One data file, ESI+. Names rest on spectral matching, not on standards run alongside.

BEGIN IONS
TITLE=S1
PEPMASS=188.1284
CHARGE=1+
56.9653 6
69.0703 8 C5H9+ loss of C4H9NO3
73.0526 13
74.0604 13 C3H8NO+ loss of C6H10O2
84.9599 8
86.0603 9 C4H8NO+ loss of C5H10O2
86.0967 25 C5H12N+ loss of C4H6O3
110.0967 16 C7H12N+ loss of C2H6O3
128.1073 6 C7H14NO+ loss of C2H4O2
142.1230 100 C8H16NO+ loss of CH2O2
159.0332 6
160.1335 9 C8H18NO2+ loss of CO
170.0816 8
188.1284 12 precursor
END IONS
Ion formula C9H18NO3+; adduct and structure open. Confidence 0.99. RT = 25 s.
Structure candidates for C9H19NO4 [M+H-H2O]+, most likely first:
CC(C)CC(NC(C)C(O)O)C(=O)O (0.15)
CCC(C)C(NC(C)C(O)O)C(=O)O (0.03)
not listed (0.82)

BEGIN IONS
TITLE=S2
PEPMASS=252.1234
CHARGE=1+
55.0549 7 C4H7+ loss of C9H11NO4
56.9653 5
85.0288 6 C4H5O2+ loss of C9H13NO2
87.0443 24 C4H7O2+ loss of C9H11NO2
101.0601 11 C5H9O2+ loss of C8H9NO2
148.0760 5 C9H10NO+ loss of C4H8O3
152.0711 19 C8H10NO2+ loss of C5H8O2
166.0866 34 C9H12NO2+ loss of C4H6O2
173.0125 26
191.0231 19
194.0813 5 C10H12NO3+ loss of C3H6O
234.0745 6
234.1131 8 C13H16NO3+ loss of H2O
252.1237 100 precursor
END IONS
Ion formula C13H18NO4+; adduct and structure open. Confidence 0.99. RT = 26 s

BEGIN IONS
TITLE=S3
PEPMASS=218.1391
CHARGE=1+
55.0549 8 C4H7+ loss of C6H13NO4
72.0812 100 C4H10N+ loss of C6H10O4
73.0845 7
97.0650 7 C6H9O+ loss of C4H11NO3
99.0443 7 C5H7O2+ loss of C5H13NO2
101.0599 16 C5H9O2+ loss of C5H11NO2
104.1072 20 C5H14NO+ loss of C5H6O3
118.0865 9 C5H12NO2+ loss of C5H8O2
154.1226 6 C9H16NO+ loss of CH2O2 + H2O
159.0654 6 C7H11O4+ loss of C3H9N
159.1018 13 C8H15O3+ loss of C2H5NO
172.1335 16 C9H18NO2+ loss of CH2O2
200.1279 6 C10H18NO3+ loss of H2O
218.1392 32 precursor
END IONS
Ion formula C10H20NO4+; adduct and structure open. Class: Carboxylic acids and derivatives. Confidence 1.00. RT = 26 s

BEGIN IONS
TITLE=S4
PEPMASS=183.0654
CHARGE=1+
95.0493 12 C6H7O+ loss of C3H4O3
97.0286 21 C5H5O2+ loss of C4H6O2
109.0650 3
123.0443 19 C7H7O2+ loss of C2H4O2
125.0236 100 C6H5O3+ loss of C3H6O
126.0266 3
136.0760 4
137.0601 7 C8H9O2+ loss of CH2O2
141.0550 5 C7H9O3+ loss of C2H2O
164.0712 4
164.1075 5
165.0548 12 C9H9O3+ loss of H2O
166.0979 3
183.0654 38 precursor
END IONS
Ion formula C9H11O4+; adduct and structure open. Confidence 1.00. RT = 28 s

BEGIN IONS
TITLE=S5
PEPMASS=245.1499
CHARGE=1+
55.0549 4 C4H7+ loss of C7H14N2O4
70.0654 2 C4H8N+ loss of C7H13NO4
83.0494 3 C5H7O+ loss of C6H14N2O3
84.0811 5 C5H10N+ loss of C6H11NO4
86.0967 2 C5H12N+ loss of C6H9NO4
87.0442 3 C4H7O2+ loss of C7H14N2O2
99.0440 3 C5H7O2+ loss of C6H14N2O2
100.0759 36 C5H10NO+ loss of C6H11NO3
101.0600 17 C5H9O2+ loss of C6H12N2O2
118.0865 18 C5H12NO2+ loss of C6H9NO2
120.9663 9
145.0976 4 C6H13N2O2+ loss of C5H8O2
200.1289 6 C10H18NO3+ loss of CH3NO
245.1502 100 precursor
END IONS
Ion formula C11H21N2O4+; adduct and structure open. Class: Carboxylic acids and derivatives. Confidence 1.00. RT = 28 s

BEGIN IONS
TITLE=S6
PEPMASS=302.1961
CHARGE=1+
70.0655 7 C4H8N+
84.0810 8 C5H10N+
104.1071 9 C5H14NO+ loss of C10H14O4
116.0708 8 C5H10NO2+ loss of C10H18O3
123.0443 12 C7H7O2+ loss of C8H21NO3
128.0708 6 C6H10NO2+ loss of C9H18O3
145.0500 24 C6H9O4+ loss of C9H19NO
147.0444 11 C9H7O2+ loss of C6H21NO3
151.0394 37 C8H7O3+ loss of C7H21NO2
162.0765 26 C6H12NO4+ loss of C9H16O
202.1077 100 C9H16NO4+ loss of C6H12O
203.0534 10
203.1118 6
302.1963 97 precursor
END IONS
Likely formula C15H27NO5 ([M+H]+, ion C15H28NO5+). Confidence 0.94. RT = 31 s.
Structure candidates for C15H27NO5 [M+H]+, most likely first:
CC1(C)CC(O)CC(C)(C)N1CCOC(=O)CCOC=O (0.10)
CC1(C)CC(O)CC(C)(C)N1C(CCCC(=O)O)C(=O)O (in silico) (0.08)
CC1(C)CC(O)CC(C)(C)N1CCOC(=O)CCC(=O)O (0.04)
not listed (0.78)

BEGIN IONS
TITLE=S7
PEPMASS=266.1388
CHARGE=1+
55.0548 15 C4H7+
83.0493 8 C5H7O+ loss of C9H13NO3
87.0443 2
101.0600 27 C5H9O2+ loss of C9H11NO2
104.1070 8 C5H14NO+ loss of C9H6O3
165.1027 13
166.0866 57 C9H12NO2+ loss of C5H8O2
202.0499 3
220.0608 3
220.0964 2
248.0552 2
248.0913 4
248.1281 5 C14H18NO3+ loss of H2O
266.1380 100 precursor
END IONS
Ion formula C14H20NO4+; adduct and structure open. Confidence 0.99. RT = 33 s

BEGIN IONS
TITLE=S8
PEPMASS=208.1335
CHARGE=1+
55.0548 15 C4H7+ loss of C8H11NO2
59.0497 3 C3H7O+ loss of C9H11NO
83.0494 9 C5H7O+ loss of C7H11NO
87.0442 3 C4H7O2+ loss of C8H11N
101.0600 29 C5H9O2+ loss of C7H9N
108.0810 71 C7H10N+ loss of C5H8O2
122.0962 4 C8H12N+ loss of C4H6O2
149.0599 5 C9H9O2+ loss of C3H9N
162.0913 7 C10H12NO+ loss of C2H6O
163.0393 3
177.0549 3
181.0500 3
190.0870 3
208.1337 100 precursor
END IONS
Ion formula C12H18NO2+; adduct and structure open. Confidence 0.99. RT = 33 s

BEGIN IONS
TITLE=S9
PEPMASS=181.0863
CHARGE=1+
79.0546 17 C6H7+ loss of C4H6O3
93.0701 30 C7H9+ loss of C3H4O3
95.0492 23 C6H7O+ loss of C4H6O2
99.0443 34 C5H7O2+ loss of C5H6O
107.0858 29 C8H11+ loss of C2H2O3
111.0807 22 C7H11O+ loss of C3H2O2
121.0651 42 C8H9O+ loss of C2H4O2
135.0447 19 C8H7O2+ loss of C2H6O
135.0806 100 C9H11O+ loss of CH2O2
137.0601 66 C8H9O2+ loss of C2H4O
139.0755 40 C8H11O2+ loss of C2H2O
163.0757 55 C10H11O2+ loss of H2O
171.0653 24
181.0858 81 precursor
END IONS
Likely formula C10H12O3 ([M+H]+, ion C10H13O3+). Confidence 0.75. RT = 35 s.
Structure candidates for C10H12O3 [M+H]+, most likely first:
Coniferyl alcohol, COc1cc(C=CCO)ccc1O (0.05)
not listed (0.95)

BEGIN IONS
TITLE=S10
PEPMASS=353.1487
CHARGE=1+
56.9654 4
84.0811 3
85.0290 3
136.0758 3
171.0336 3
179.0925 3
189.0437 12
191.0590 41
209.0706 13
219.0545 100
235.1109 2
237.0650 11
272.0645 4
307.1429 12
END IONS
No confident match or formula. RT = 37 s

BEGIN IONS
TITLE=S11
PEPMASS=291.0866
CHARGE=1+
70.0657 5
123.0443 50 C7H7O2+ loss of C8H8O4
123.0806 6
139.0392 100 C7H7O3+ loss of C8H8O3
147.0443 17 C9H7O2+ loss of C6H8O4
151.0758 8
161.0600 6 C10H9O2+ loss of C5H6O4
165.0549 19 C9H9O3+ loss of C6H6O3
179.0706 5 C10H11O3+ loss of C5H4O3
191.0594 7
191.1180 5
207.0657 7 C11H11O4+ loss of C4H4O2
213.1126 4
273.0948 5
END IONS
Neutral formula C15H14O6 ([M+H]+); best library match epicatechin, SMILES Oc1cc(O)c2c(c1)OC(c1ccc(O)c(O)c1)C(O)C2. The isomer 3`,4,4`,5,7-Pentahydroxyflavan (Oc1cc(O)c2c(c1)OC(c1ccc(O)c(O)c1)CC2O) fits about as well. (Flavonoids). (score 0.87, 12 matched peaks). RT = 37 s

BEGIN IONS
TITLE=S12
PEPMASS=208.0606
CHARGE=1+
55.0548 5 C4H7+ loss of C6H3NO4
87.0443 5 C4H7O2+ loss of C6H3NO2
101.0599 8
108.0809 26 C7H10N+ loss of C3O4
122.0968 8
149.0603 2
161.0603 3
162.0553 100 C9H8NO2+ loss of CH2O2
162.0908 4
163.0587 4
177.0547 2
190.0498 6 C10H8NO3+ loss of H2O
191.0340 2
208.0605 5 precursor
END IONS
Likely formula C10H9NO4 ([M+H]+, ion C10H10NO4+). Confidence 0.95. RT = 38 s.
Structure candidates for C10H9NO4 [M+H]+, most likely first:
2-(5,6-dihydroxy-1H-indol-3-yl)acetic acid, O=C(O)Cc1c[nH]c2cc(O)c(O)cc12 (0.04)
JS-1, O=C(O)C1Cc2cc(O)c(O)cc2C=N1 (0.03)
6,7-dihydro-5H-[1,3]dioxolo[4,5-f]indole-6-carboxylic acid, O=C(O)C1Cc2cc3c(cc2N1)OCO3 (0.03)
not listed (0.90)

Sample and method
Source: Homo sapiens
Instrument: Q Exactive
Study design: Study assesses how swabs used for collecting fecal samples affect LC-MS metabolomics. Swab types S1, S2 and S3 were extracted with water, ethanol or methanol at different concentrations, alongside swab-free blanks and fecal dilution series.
Material: feces
Method: C18 RP-UHPLC Q Exactive positive
Extract: 90% methanol
Swab type: S2
Project: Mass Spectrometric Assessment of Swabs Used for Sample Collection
Keywords: Swab, metabolomics, GNPS, feces
Accession: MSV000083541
